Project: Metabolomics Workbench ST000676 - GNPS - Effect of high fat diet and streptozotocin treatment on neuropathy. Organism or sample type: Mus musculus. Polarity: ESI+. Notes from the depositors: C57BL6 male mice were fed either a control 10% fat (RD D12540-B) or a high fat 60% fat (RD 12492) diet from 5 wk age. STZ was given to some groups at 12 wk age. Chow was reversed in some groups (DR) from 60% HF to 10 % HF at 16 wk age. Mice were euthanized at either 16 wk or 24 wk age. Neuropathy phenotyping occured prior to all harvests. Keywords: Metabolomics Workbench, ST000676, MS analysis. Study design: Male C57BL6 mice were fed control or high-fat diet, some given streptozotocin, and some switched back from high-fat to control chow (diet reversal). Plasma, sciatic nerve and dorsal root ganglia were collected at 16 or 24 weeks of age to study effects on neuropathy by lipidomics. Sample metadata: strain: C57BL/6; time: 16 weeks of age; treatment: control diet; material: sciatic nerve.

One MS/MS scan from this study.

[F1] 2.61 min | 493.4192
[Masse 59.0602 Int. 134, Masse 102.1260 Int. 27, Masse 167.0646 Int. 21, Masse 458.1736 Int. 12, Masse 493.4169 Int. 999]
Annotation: Ion formula C26H57N2O6+; adduct and structure open. Another ion of the same compound would help confirm this.
